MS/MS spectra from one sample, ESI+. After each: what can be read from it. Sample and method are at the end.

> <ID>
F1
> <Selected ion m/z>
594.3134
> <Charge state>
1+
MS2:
* 60.0446 -> 50 "C2H6NO+"
* 86.0962 -> 256 "C5H12N+"
* 87.0552 -> 51 "C3H7N2O+"
* 120.0806 -> 544 "C8H10N+"
* 173.1281 -> 999 "C8H17N2O2+"
* 174.1317 -> 51
* 175.0862 -> 56 "C10H11N2O+"
* 201.1228 -> 439 "C9H17N2O3+"
* 229.1171 -> 47
* 235.1072 -> 499 "C12H15N2O3+"
* 236.1100 -> 42
* 263.1021 -> 273 "C13H15N2O4+"
* 279.1697 -> 228 "C15H23N2O3+"
* 316.1496 -> 639 "C13H22N3O6+"
* 317.1534 -> 55
* 394.1956 -> 60 "C19H28N3O6+"
* 435.2231 -> 105 "C21H31N4O6+"
* 463.2173 -> 90 "C22H31N4O7+"
Call: Ion C28H44N5O9+, likely [M+H]+ of C28H43N5O9; structure open. Estimated probability 1.00.

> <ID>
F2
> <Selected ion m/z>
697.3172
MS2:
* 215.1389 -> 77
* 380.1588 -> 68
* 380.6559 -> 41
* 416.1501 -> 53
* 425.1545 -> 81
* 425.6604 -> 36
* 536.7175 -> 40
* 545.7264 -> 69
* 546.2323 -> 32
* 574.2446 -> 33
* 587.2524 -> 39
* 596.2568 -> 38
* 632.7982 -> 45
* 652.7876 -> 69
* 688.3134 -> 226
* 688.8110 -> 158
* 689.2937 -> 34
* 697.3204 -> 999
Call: Unknown.

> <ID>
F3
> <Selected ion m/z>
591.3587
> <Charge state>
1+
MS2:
* 87.0439 -> 130 "C4H7O2+"
* 89.0596 -> 999 "C4H9O2+"
* 131.0707 -> 44 "C6H11O3+"
* 133.0858 -> 744 "C6H13O3+"
* 175.0976 -> 30
* 177.1120 -> 222 "C8H17O4+"
Call: [M+H]+ of HO-PEG13-OH (C26H54O14); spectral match. O(CCOCCOCCOCCO)CCOCCOCCOCCOCCOCCOCCOCCOCCO Regioisomers cannot be ruled out by MS2.

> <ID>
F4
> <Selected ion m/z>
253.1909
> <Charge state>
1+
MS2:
* 70.0652 -> 714 "C4H8N+"
* 84.9597 -> 194
* 90.9763 -> 130
* 98.9846 -> 185
* 116.0706 -> 589 "C5H10NO2+"
* 138.1276 -> 999 "C9H16N+"
* 190.1584 -> 269 "C13H20N+"
* 206.9277 -> 241
* 208.9747 -> 114
* 224.9370 -> 264
* 225.0416 -> 102
* 238.9412 -> 208
Call: Ion formula C14H25N2O2+; adduct and structure open. Class: Carboxylic acids and derivatives. Estimated probability 0.94.

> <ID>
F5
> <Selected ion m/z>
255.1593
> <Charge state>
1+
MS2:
* 57.0701 -> 41 "C4H9+"
* 95.0856 -> 35
* 109.1012 -> 120 "C8H13+"
* 125.0965 -> 33
* 135.0805 -> 31
* 137.0962 -> 61 "C9H13O+"
* 139.0754 -> 89 "C8H11O2+"
* 149.1325 -> 89 "C11H17+"
* 151.1485 -> 92 "C11H19+"
* 167.1431 -> 70 "C11H19O+"
* 191.1423 -> 39
* 193.1582 -> 43 "C13H21O+"
* 195.1380 -> 999 "C12H19O2+"
* 196.1419 -> 44
* 255.1601 -> 187 "C14H23O4+ precursor"
Call: Ion C14H23O4+, likely [M+H]+ of C14H22O4; structure open. Estimated probability 0.91.

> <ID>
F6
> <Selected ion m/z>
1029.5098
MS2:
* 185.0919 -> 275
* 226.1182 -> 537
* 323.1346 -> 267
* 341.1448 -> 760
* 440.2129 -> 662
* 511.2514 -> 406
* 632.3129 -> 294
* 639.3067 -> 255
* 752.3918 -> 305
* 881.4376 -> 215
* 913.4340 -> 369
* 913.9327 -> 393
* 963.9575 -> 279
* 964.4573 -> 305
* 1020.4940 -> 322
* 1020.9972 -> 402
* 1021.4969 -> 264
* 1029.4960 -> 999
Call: Not annotated.

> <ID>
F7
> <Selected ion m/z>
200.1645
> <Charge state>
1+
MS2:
* 67.0543 -> 300 "C5H7+"
* 69.0697 -> 182 "C5H9+"
* 71.0491 -> 184 "C4H7O+"
* 81.0698 -> 907 "C6H9+"
* 85.0647 -> 521 "C5H9O+"
* 91.0540 -> 82 "C7H7+"
* 95.0854 -> 999 "C7H11+"
* 97.0651 -> 75 "C6H9O+"
* 99.0801 -> 85 "C6H11O+"
* 105.0698 -> 121 "C8H9+"
* 119.0855 -> 152 "C9H11+"
* 121.1008 -> 136 "C9H13+"
* 123.1167 -> 199 "C9H15+"
* 137.1323 -> 131 "C10H17+"
* 147.1165 -> 748 "C11H15+"
* 165.1272 -> 644 "C11H17O+"
* 183.1376 -> 410 "C11H19O2+"
* 200.1649 -> 141 "C11H22NO2+ precursor"
Call: Ion formula C11H22NO2+; adduct and structure open. Estimated probability 0.96.

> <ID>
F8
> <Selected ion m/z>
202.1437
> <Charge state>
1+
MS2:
* 55.0542 -> 100 "C4H7+"
* 83.0856 -> 178 "C6H11+"
* 93.0693 -> 53 "C7H9+"
* 97.1011 -> 580 "C7H13+"
* 107.0854 -> 251 "C8H11+"
* 108.9407 -> 57
* 110.9570 -> 83
* 125.0960 -> 999 "C8H13O+"
* 135.0804 -> 247 "C9H11O+"
* 142.1223 -> 69 "C8H16NO+"
* 153.0906 -> 209 "C9H13O2+"
* 156.9618 -> 77
* 157.1214 -> 85 "C9H17O2+"
* 160.0138 -> 72
* 170.1174 -> 506 "C9H16NO2+"
* 188.0188 -> 51
* 188.9995 -> 194
* 189.1123 -> 60
Call: Ion C10H20NO3+, likely [M+H]+ of C10H19NO3; structure open. Class: Fatty Acyls. Estimated probability 0.95.
Structure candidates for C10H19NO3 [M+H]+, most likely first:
methyl 9-amino-9-oxononanoate, COC(=O)CCCCCCCC(N)=O, p=0.42
10-amino-10-oxodecanoic acid, NC(=O)CCCCCCCCC(=O)O, p=0.03
8-amino-3,6-dimethyl-8-oxooctanoic acid, CC(CCC(C)CC(=O)O)CC(N)=O, p=0.03
something else, p=0.52

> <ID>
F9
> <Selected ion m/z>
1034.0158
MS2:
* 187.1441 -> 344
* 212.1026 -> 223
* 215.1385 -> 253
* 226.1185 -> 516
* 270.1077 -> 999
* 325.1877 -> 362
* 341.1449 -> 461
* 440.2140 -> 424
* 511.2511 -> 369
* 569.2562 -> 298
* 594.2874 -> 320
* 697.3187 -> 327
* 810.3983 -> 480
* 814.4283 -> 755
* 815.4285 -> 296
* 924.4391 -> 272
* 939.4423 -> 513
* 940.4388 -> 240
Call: Unassigned.

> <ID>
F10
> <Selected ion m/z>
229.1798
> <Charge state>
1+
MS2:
* 67.0542 -> 168 "C5H7+"
* 69.0699 -> 135 "C5H9+"
* 81.0698 -> 397 "C6H9+"
* 83.0854 -> 158 "C6H11+"
* 85.0646 -> 136 "C5H9O+"
* 95.0854 -> 999 "C7H11+"
* 97.0647 -> 109 "C6H9O+"
* 105.0701 -> 62 "C8H9+"
* 109.1010 -> 217 "C8H13+"
* 119.0855 -> 106 "C9H11+"
* 132.9027 -> 139
* 133.1010 -> 117 "C10H13+"
* 135.1167 -> 89 "C10H15+"
* 137.1324 -> 110 "C10H17+"
* 161.1321 -> 522 "C12H17+"
* 179.1427 -> 281 "C12H19O+"
* 197.1529 -> 119 "C12H21O2+"
* 215.1639 -> 106 "C12H23O3+"
Call: Ion C13H25O3+, likely [M+H]+ of C13H24O3; structure open. Estimated probability 0.99.
Structure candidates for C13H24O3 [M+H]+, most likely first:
methyl 11-oxododecanoate, COC(=O)CCCCCCCCCC(C)=O, p=0.34
something else, p=0.66

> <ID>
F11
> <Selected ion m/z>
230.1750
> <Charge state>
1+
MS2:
* 69.0700 -> 36
* 81.0698 -> 37
* 83.0855 -> 60 "C6H11+"
* 93.0700 -> 35
* 149.1323 -> 148 "C11H17+"
* 166.1587 -> 164 "C11H20N+"
* 167.1415 -> 66
* 184.1692 -> 67 "C11H22NO+"
* 194.1537 -> 90 "C12H20NO+"
* 212.1641 -> 999 "C12H22NO2+"
* 213.1700 -> 51
Call: Ion C12H24NO3+, likely [M+H]+ of C12H23NO3; structure open. Class: Fatty Acyls. Estimated probability 0.98.
Structure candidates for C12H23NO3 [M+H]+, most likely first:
12-amino-12-oxododecanoic acid, NC(=O)CCCCCCCCCCC(=O)O (in silico), p=0.21
something else, p=0.79

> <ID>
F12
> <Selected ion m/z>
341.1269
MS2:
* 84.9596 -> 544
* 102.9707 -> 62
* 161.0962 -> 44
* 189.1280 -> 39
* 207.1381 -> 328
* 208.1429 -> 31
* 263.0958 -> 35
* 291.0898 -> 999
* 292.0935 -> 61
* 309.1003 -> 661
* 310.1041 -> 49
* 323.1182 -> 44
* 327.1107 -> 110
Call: Unknown.

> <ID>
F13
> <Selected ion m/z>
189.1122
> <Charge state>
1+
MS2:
* 55.0545 -> 126 "C4H7+"
* 67.0541 -> 59 "C5H7+"
* 69.0332 -> 40 "C4H5O+"
* 79.0537 -> 38 "C6H7+"
* 81.0700 -> 50 "C6H9+"
* 83.0853 -> 235 "C6H11+"
* 84.9594 -> 71
* 92.9491 -> 61
* 93.0690 -> 34 "C7H9+"
* 97.1011 -> 722 "C7H13+"
* 107.0853 -> 170 "C8H11+"
* 125.0959 -> 999 "C8H13O+"
* 135.0794 -> 56 "C9H11O+"
* 143.1079 -> 54
* 153.0916 -> 62 "C9H13O2+"
* 171.1008 -> 145 "C9H15O3+"
* 174.9922 -> 54
* 189.1114 -> 443 "C9H17O4+ precursor"
Call: C9H16O4, seen as [M+H]+. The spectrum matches Azelaic acid, O=C(O)CCCCCCCC(=O)O (MSI level 2). Stereochemistry is not determined. Belongs to Lipids and lipid-like molecules > Fatty Acyls. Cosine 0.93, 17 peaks.

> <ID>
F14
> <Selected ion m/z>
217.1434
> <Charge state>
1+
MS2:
* 69.0701 -> 162 "C5H9+"
* 81.0699 -> 150 "C6H9+"
* 93.0700 -> 139 "C7H9+"
* 95.0855 -> 87 "C7H11+"
* 97.0648 -> 89 "C6H9O+"
* 97.1011 -> 154 "C7H13+"
* 107.0855 -> 83 "C8H11+"
* 111.1168 -> 107 "C8H15+"
* 121.1012 -> 604 "C9H13+"
* 131.0856 -> 76 "C10H11+"
* 139.1117 -> 999 "C9H15O+"
* 149.0954 -> 177 "C10H13O+"
* 171.1368 -> 77 "C10H19O2+"
* 185.0057 -> 58
* 189.0031 -> 49
* 203.0175 -> 206
* 203.1281 -> 93 "C10H19O4+"
* 217.1448 -> 447 "C11H21O4+ precursor"
Call: Level 2: 10-Methoxy-10-oxodecanoic acid | C11H20O4 | [M+H]+ | COC(=O)CCCCCCCCC(=O)O. (Hydroxy acids and derivatives).

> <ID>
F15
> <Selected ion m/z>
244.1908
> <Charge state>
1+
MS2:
* 69.0698 -> 38
* 81.0697 -> 37
* 83.0855 -> 72 "C6H11+"
* 93.0700 -> 42 "C7H9+"
* 107.0852 -> 34
* 149.1325 -> 216 "C11H17+"
* 159.1167 -> 41 "C12H15+"
* 166.1588 -> 134 "C11H20N+"
* 167.1426 -> 130 "C11H19O+"
* 177.1271 -> 38
* 184.1695 -> 54 "C11H22NO+"
* 194.1536 -> 62 "C12H20NO+"
* 212.1643 -> 999 "C12H22NO2+"
* 226.2175 -> 42
Call: Ion C13H26NO3+, likely [M+H]+ of C13H25NO3; structure open. Class: Fatty Acyls. Estimated probability 1.00.

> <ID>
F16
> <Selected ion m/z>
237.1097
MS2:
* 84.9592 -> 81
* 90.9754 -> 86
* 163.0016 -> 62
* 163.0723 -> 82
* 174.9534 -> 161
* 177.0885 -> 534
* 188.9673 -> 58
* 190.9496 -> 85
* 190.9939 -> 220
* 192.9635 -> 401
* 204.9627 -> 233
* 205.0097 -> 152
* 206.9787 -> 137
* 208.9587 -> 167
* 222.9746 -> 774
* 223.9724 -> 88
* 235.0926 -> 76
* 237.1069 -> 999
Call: No confident match or formula.

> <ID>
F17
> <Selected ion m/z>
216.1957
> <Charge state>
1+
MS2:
* 55.0545 -> 125 "C4H7+"
* 69.0699 -> 188 "C5H9+"
* 81.0699 -> 205 "C6H9+"
* 83.0855 -> 415 "C6H11+"
* 93.0699 -> 104 "C7H9+"
* 95.0855 -> 154 "C7H11+"
* 97.0650 -> 142 "C6H9O+"
* 97.1012 -> 330 "C7H13+"
* 107.0855 -> 237 "C8H11+"
* 109.1012 -> 82 "C8H13+"
* 111.0805 -> 157 "C7H11O+"
* 121.1011 -> 191 "C9H13+"
* 125.0959 -> 162
* 135.1168 -> 74 "C10H15+"
* 163.1480 -> 999 "C12H19+"
* 181.1585 -> 609 "C12H21O+"
* 198.1854 -> 318 "C12H24NO+"
* 216.1955 -> 146 "C12H26NO2+ precursor"
Call: Ion formula C12H26NO2+; adduct and structure open. Class: Fatty Acyls. Estimated probability 1.00.

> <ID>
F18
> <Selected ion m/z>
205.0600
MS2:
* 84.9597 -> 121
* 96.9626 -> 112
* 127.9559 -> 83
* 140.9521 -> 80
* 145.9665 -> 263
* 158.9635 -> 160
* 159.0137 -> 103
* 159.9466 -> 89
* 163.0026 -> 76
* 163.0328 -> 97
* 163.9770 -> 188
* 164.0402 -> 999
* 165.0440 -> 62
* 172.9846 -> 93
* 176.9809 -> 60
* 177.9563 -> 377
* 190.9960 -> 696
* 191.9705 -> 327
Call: Unassigned.

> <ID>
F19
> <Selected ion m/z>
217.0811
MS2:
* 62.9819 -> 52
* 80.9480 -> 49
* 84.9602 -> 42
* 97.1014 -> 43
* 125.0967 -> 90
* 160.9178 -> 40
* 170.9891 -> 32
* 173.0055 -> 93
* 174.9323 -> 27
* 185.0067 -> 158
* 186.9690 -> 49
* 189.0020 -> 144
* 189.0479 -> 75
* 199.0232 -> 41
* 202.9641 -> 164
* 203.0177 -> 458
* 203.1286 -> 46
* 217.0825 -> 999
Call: No confident match or formula.

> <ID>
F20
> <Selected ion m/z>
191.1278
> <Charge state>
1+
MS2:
* 73.0647 -> 757 "C4H9O+"
* 101.0596 -> 999 "C5H9O2+"
* 127.9557 -> 32
* 145.9661 -> 48
Call: Ion C9H19O4+, likely [M+H]+ of C9H18O4; structure open. Estimated probability 0.99.
Structure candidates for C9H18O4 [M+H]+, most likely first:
1-(1-methoxypropan-2-yloxy)propan-2-yl acetate, COCC(C)OCC(C)OC(C)=O, p=0.43
2-(1-methoxypropan-2-yloxy)propyl acetate, COCC(C)OC(C)COC(C)=O, p=0.06
2-(2-methoxypropoxy)propyl acetate, COC(C)COC(C)COC(C)=O, p=0.04
something else, p=0.47

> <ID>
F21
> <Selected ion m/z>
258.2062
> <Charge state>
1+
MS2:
* 81.0698 -> 57 "C6H9+"
* 83.0856 -> 60 "C6H11+"
* 95.0855 -> 58 "C7H11+"
* 97.1011 -> 41 "C7H13+"
* 107.0855 -> 56 "C8H11+"
* 121.1011 -> 51 "C9H13+"
* 163.1479 -> 180 "C12H19+"
* 173.1323 -> 63 "C13H17+"
* 180.1745 -> 155 "C12H22N+"
* 181.1575 -> 90
* 198.1852 -> 40 "C12H24NO+"
* 208.1691 -> 52 "C13H22NO+"
* 226.1799 -> 999 "C13H24NO2+"
* 227.1837 -> 43
* 258.2060 -> 33 "C14H28NO3+ precursor"
Call: Ion C14H28NO3+, likely [M+H]+ of C14H27NO3; structure open. Class: Fatty Acyls. Estimated probability 0.99.
Structure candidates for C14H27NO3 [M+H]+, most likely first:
COC(=O)CCCCCCCCCCCC(N)=O (in silico), p=0.09
14-amino-14-oxotetradecanoic acid, NC(=O)CCCCCCCCCCCCC(=O)O (in silico), p=0.03
something else, p=0.88

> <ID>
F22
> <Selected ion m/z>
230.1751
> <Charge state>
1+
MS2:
* 69.0698 -> 72 "C5H9+"
* 81.0699 -> 30
* 93.0697 -> 40 "C7H9+"
* 95.0854 -> 34
* 97.0646 -> 52 "C6H9O+"
* 107.0852 -> 47 "C8H11+"
* 135.1166 -> 282 "C10H15+"
* 152.1433 -> 117 "C10H18N+"
* 153.1270 -> 198 "C10H17O+"
* 163.1115 -> 63 "C11H15O+"
* 170.1537 -> 66 "C10H20NO+"
* 180.1379 -> 77 "C11H18NO+"
* 198.1485 -> 999 "C11H20NO2+"
* 199.1550 -> 57
Call: Ion C12H24NO3+, likely [M+H]+ of C12H23NO3; structure open. Class: Fatty Acyls. Estimated probability 1.00.

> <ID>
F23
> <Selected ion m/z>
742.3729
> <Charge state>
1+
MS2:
* 120.0657 -> 153 "C4H10NO3+"
* 155.0812 -> 191 "C7H11N2O2+"
* 172.1071 -> 187 "C7H14N3O2+"
* 183.0766 -> 293
* 200.1028 -> 999 "C8H14N3O3+"
* 212.1025 -> 168 "C9H14N3O3+"
* 213.0857 -> 136
* 230.1130 -> 415 "C9H16N3O4+"
* 231.0962 -> 275
* 242.1507 -> 168 "C8H21FN3O4+"
* 243.1344 -> 206
* 248.1235 -> 305 "C9H18N3O5+"
* 313.1870 -> 340
* 398.1673 -> 277
* 442.2291 -> 339 "C28H29FN3O+"
* 555.3134 -> 214 "C34H40FN4O2+"
* 682.3171 -> 137 "C39H43FN4O6+•"
* 726.3745 -> 123
Call: Formula only (level 4): C40H48FN7O6, [M+H]+.

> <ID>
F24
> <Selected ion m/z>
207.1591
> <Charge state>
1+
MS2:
* 55.0544 -> 87 "C4H7+"
* 57.0701 -> 178 "C4H9+"
* 83.0855 -> 57 "C6H11+"
* 84.9595 -> 38
* 89.0596 -> 999 "C4H9O2+"
* 101.0958 -> 170 "C6H13O+"
* 107.0696 -> 35
* 133.0857 -> 170 "C6H13O3+"
* 145.1216 -> 45 "C8H17O2+"
* 151.0962 -> 125 "C6H15O4+"
Call: Ion formula C10H23O4+; adduct and structure open. Class: Organooxygen compounds. Estimated probability 1.00.

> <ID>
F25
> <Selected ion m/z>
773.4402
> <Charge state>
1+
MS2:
* 84.0444 -> 313 "C4H6NO+"
* 86.0964 -> 544 "C5H12N+"
* 101.0710 -> 779 "C4H9N2O+"
* 187.1440 -> 240 "C9H19N2O2+"
* 195.0762 -> 178 "C9H11N2O3+"
* 201.1233 -> 999 "C9H17N2O3+"
* 212.1029 -> 634 "C9H14N3O3+"
* 213.0851 -> 147 "C7H11N5O3+•"
* 215.1388 -> 174 "C10H19N2O3+"
* 229.1185 -> 318
* 230.1140 -> 186
* 357.1762 -> 272
* 440.2137 -> 542 "C19H30N5O7+"
* 458.2236 -> 330
* 553.2985 -> 489
* 571.3085 -> 202 "C25H43N6O9+"
* 624.3331 -> 144 "C28H46N7O9+"
* 642.3471 -> 227
Call: Ion C34H61N8O12+, likely [M+H]+ of C34H60N8O12; structure open. Estimated probability 0.98.

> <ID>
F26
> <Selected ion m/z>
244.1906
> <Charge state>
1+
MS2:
* 81.0699 -> 49 "C6H9+"
* 83.0853 -> 53 "C6H11+"
* 95.0855 -> 48 "C7H11+"
* 97.1011 -> 45 "C7H13+"
* 107.0855 -> 39
* 121.1010 -> 40
* 163.1479 -> 110 "C12H19+"
* 173.1322 -> 35
* 180.1744 -> 194 "C12H22N+"
* 181.1569 -> 50
* 198.1851 -> 53 "C12H24NO+"
* 208.1691 -> 87 "C13H22NO+"
* 226.1797 -> 999 "C13H24NO2+"
* 227.1845 -> 40
Call: Ion C13H26NO3+, likely [M+H]+ of C13H25NO3; structure open. Class: Fatty Acyls. Estimated probability 0.99.
Structure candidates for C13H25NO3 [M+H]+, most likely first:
13-amino-13-oxotridecanoic acid, NC(=O)CCCCCCCCCCCC(=O)O (in silico), p=0.21
something else, p=0.79

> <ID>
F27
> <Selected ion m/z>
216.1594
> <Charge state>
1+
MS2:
* 69.0699 -> 67 "C5H9+"
* 93.0702 -> 41 "C7H9+"
* 97.0648 -> 41 "C6H9O+"
* 107.0854 -> 45 "C8H11+"
* 135.1168 -> 205 "C10H15+"
* 152.1435 -> 165 "C10H18N+"
* 153.1269 -> 127 "C10H17O+"
* 163.1115 -> 41 "C11H15O+"
* 170.1542 -> 98 "C10H20NO+"
* 180.1383 -> 123 "C11H18NO+"
* 198.1488 -> 999 "C11H20NO2+"
* 199.1553 -> 67
Call: Ion C11H22NO3+, likely [M+H]+ of C11H21NO3; structure open. Estimated probability 0.99.
Structure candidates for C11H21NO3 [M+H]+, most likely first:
11-amino-11-oxoundecanoic acid, NC(=O)CCCCCCCCCC(=O)O (in silico), p=0.19
11-amino-2-oxoundecanoic acid, NCCCCCCCCCC(=O)C(=O)O, p=0.03
something else, p=0.78

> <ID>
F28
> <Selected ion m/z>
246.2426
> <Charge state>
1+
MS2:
* 57.0700 -> 10 "C4H9+"
* 70.0651 -> 18
* 85.1008 -> 5 "C6H13+"
* 88.0756 -> 50
* 102.0911 -> 16
* 106.0862 -> 44
* 183.9119 -> 15
* 199.9433 -> 6
* 202.2155 -> 5 "C12H28NO+"
* 213.9599 -> 5
* 217.9534 -> 6
* 228.2318 -> 41 "C14H30NO+"
* 246.2424 -> 999 "C14H32NO2+ precursor"
Call: Ion formula C14H32NO2+; adduct and structure open. Estimated probability 1.00.

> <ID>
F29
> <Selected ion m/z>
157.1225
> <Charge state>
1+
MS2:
* 55.0545 -> 254 "C4H7+"
* 69.0447 -> 202
* 69.0699 -> 999 "C5H9+"
* 81.0698 -> 429 "C6H9+"
* 83.0494 -> 159 "C5H7O+"
* 88.9523 -> 228
* 92.9496 -> 818
* 93.0700 -> 429 "C7H9+"
* 95.0854 -> 384 "C7H11+"
* 97.0648 -> 407 "C6H9O+"
* 97.1011 -> 580 "C7H13+"
* 110.9586 -> 255
* 111.1166 -> 271 "C8H15+"
* 113.0706 -> 130
* 121.1009 -> 653 "C9H13+"
* 139.1114 -> 952 "C9H15O+"
* 142.9374 -> 145
* 143.0208 -> 428
Call: Ion C9H17O2+, likely [M+H]+ of C9H16O2; structure open. Estimated probability 0.94.
Structure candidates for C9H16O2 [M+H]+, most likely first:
Delta-nonalactone, CCCCC1CCCC(=O)O1, p=0.22
-Nonanolactone, CCCCCC1CCC(=O)O1, p=0.05
8-ethyloxocan-2-one, CCC1CCCCCC(=O)O1, p=0.05
3-Methyl-4-octanolide, CCCCC1OC(=O)CC1C, p=0.03
something else, p=0.65
